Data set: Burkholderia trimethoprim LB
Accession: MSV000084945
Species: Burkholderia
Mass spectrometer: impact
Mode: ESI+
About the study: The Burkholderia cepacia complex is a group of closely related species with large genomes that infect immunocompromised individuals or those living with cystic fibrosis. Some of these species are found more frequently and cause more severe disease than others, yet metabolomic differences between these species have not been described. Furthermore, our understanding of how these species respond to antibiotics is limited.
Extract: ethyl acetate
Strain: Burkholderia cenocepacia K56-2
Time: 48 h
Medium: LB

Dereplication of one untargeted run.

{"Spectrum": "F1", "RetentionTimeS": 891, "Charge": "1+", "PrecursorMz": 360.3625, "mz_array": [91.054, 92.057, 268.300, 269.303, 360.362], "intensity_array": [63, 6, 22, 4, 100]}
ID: Cetalkonium, CCCCCCCCCCCCCCCC[N+](C)(C)Cc1ccccc1 or a close isomer (C25H46N, [M]+). (p = 0.95).
Ranked candidates for C25H46N [M]+: Cetalkonium, CCCCCCCCCCCCCCCC[N+](C)(C)Cc1ccccc1: 95%; none of these: 5%

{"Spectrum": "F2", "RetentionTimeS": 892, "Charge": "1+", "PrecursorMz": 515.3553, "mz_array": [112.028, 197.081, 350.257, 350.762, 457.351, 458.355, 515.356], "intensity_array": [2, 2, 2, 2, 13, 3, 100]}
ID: C26H52NaO8+; most likely C26H52O8 as [M+Na]+. No structure assigned. (p = 0.96).
Ranked candidates for C26H52O8 [M+Na]+: CCCCCCCCCCCCCCOCCOCCOCCOCCOCCOCC(=O)O: 46%; none of these: 54%

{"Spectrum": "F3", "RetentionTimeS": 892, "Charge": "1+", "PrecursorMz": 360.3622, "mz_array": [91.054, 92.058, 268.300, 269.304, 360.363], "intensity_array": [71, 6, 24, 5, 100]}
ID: Fragment formulas: 268.300 C18H38N+, 91.054 C7H7+. Cetalkonium, CCCCCCCCCCCCCCCC[N+](C)(C)Cc1ccccc1 or a close isomer (C25H46N, [M]+). Likely class: Benzene and substituted derivatives. (p = 0.95).
Ranked candidates for C25H46N [M]+: Cetalkonium, CCCCCCCCCCCCCCCC[N+](C)(C)Cc1ccccc1: 95%; none of these: 5%

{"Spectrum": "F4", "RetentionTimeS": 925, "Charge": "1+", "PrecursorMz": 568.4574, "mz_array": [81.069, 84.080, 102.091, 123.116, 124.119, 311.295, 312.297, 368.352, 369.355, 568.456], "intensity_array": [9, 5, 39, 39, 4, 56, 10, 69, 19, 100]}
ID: Peaks explained: 368.352 C23H46NO2+, 311.295 C20H39O2+, 123.116 C9H15+, 102.091 C5H12NO+. C33H62NO6+; most likely C33H61NO6 as [M+H]+. No structure assigned. (p = 0.96).
Ranked candidates for C33H61NO6 [M+H]+: CCCCCCCCCCCCCCCCCC(=O)OCCN1C(C)(C)CC(OC(=O)CCC(=O)O)CC1(C)C (in silico): 22%; none of these: 78%

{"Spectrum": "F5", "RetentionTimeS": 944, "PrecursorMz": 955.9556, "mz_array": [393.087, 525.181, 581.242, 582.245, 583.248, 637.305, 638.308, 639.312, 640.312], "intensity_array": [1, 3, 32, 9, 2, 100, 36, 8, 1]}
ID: Unknown.

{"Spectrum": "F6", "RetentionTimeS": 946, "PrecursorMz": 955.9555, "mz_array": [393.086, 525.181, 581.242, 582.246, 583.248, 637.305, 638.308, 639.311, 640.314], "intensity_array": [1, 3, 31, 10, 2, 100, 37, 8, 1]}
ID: Unknown.

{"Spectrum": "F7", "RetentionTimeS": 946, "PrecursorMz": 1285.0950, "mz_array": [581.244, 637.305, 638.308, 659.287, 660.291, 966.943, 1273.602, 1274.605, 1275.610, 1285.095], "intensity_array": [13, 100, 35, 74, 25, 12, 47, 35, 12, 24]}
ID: Unknown.

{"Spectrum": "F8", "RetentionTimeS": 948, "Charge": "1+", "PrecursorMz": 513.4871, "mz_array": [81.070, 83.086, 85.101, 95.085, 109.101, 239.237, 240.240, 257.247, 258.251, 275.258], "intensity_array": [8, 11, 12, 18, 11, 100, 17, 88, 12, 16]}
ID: Ion formula C32H65O4+; adduct and structure open. (p = 1.00)

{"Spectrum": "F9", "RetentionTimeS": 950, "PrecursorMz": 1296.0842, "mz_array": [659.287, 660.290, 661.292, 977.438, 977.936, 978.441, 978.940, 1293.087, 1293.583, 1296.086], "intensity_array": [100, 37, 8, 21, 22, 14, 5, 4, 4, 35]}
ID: Unassigned.

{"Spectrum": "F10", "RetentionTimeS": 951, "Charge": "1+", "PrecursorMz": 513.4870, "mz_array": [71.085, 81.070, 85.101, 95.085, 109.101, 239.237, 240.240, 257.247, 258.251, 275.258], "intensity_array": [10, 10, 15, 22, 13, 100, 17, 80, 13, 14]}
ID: Ion formula C32H65O4+; adduct and structure open. (p = 1.00)

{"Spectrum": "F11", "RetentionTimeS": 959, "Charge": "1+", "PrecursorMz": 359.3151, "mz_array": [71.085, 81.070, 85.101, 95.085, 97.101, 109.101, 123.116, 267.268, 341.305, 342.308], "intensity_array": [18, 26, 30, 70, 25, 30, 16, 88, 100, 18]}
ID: C21H42O4, [M+H]+: MG 18:0 or an isomer (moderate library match).

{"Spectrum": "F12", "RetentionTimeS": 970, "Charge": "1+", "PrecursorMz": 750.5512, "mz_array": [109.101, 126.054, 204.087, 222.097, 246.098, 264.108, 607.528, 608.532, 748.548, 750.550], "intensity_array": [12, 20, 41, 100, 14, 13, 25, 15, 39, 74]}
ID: C43H76NO9+; most likely C43H75NO9 as [M+H]+. No structure assigned. (p = 0.93)
